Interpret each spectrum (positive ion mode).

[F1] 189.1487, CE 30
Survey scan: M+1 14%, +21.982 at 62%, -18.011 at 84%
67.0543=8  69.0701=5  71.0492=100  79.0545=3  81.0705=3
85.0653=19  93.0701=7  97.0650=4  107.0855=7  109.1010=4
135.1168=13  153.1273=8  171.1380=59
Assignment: Likely formula C10H20O3 ([M+H]+, ion C10H21O3+). (p = 0.97). RT = 7.0 min.
Structure candidates for C10H20O3 [M+H]+, most likely first: 0.06 10-Hydroxydecanoic acid, O=C(O)CCCCCCCCCO; 0.04 2,6-Dimethyl-7-octene-2,3,6-triol, C=CC(C)(O)CCC(O)C(C)(C)O; 0.90 other

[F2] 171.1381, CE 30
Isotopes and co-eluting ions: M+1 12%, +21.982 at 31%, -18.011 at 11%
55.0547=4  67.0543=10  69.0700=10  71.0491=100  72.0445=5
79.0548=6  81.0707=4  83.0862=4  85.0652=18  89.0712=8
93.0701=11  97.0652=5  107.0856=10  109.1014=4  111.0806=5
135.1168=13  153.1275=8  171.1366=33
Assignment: Composition C10H19O2+; not identified further. (p = 1.00). RT = 7.0 min

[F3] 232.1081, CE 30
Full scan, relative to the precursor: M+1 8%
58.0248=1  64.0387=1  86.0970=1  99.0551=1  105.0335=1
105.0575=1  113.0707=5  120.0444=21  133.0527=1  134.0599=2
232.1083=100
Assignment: Composition C12H14N3O2+; not identified further. (p = 0.98). RT = 7.0 min

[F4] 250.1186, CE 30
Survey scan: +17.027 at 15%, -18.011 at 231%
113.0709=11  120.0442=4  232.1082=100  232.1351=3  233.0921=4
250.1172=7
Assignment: Composition C12H16N3O3+; not identified further. (p = 0.99). RT = 7.1 min

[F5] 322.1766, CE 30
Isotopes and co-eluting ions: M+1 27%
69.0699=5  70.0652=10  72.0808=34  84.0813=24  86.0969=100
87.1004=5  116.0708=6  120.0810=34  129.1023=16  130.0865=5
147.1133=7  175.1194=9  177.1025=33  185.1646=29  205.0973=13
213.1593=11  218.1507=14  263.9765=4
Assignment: Likely formula C16H23N3O4 ([M+H]+, ion C16H24N3O4+). (p = 0.92). RT = 7.1 min

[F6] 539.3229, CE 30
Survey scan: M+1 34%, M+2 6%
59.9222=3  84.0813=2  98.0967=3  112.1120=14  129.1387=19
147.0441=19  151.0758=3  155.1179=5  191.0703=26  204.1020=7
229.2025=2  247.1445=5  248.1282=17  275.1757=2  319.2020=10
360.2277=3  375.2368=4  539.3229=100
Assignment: Likely formula C30H42N4O5 ([M+H]+, ion C30H43N4O5+). (p = 0.97). RT = 7.1 min.
Structure candidates for C30H42N4O5 [M+H]+, most likely first: 0.13 COc1ccc(C=CC(=O)N2CCCCNCCCNC(c3ccc(O)cc3)CC(=O)NCCC2)cc1OC (in silico); 0.87 other

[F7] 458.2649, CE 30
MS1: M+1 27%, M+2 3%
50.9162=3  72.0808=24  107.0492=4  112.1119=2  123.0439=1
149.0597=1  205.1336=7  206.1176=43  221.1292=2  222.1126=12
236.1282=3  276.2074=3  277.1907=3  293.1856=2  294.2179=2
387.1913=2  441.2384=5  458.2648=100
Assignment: Likely formula C25H35N3O5 ([M+H]+, ion C25H36N3O5+). Likely class: Phenols. (p = 0.99). RT = 7.1 min.
Structure candidates for C25H35N3O5 [M+H]+, most likely first: 0.10 NCCCCN(CCCNC(=O)CCc1ccc(O)cc1)C(=O)CCc1ccc(O)c(O)c1 (in silico); 0.06 NCCCCN(CCCNC(=O)CCc1ccc(O)c(O)c1)C(=O)CCc1ccc(O)cc1 (in silico); 0.84 other

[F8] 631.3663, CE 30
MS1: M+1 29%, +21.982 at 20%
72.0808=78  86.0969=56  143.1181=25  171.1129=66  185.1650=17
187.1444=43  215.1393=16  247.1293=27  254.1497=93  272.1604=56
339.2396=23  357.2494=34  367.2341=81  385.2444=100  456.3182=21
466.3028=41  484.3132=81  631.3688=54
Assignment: Likely formula C28H50N6O10 ([M+H]+, ion C28H51N6O10+). (p = 1.00). RT = 7.1 min

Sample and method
MS platform: Thermo Q Exactive Orbitrap
Run type: pooled QC
This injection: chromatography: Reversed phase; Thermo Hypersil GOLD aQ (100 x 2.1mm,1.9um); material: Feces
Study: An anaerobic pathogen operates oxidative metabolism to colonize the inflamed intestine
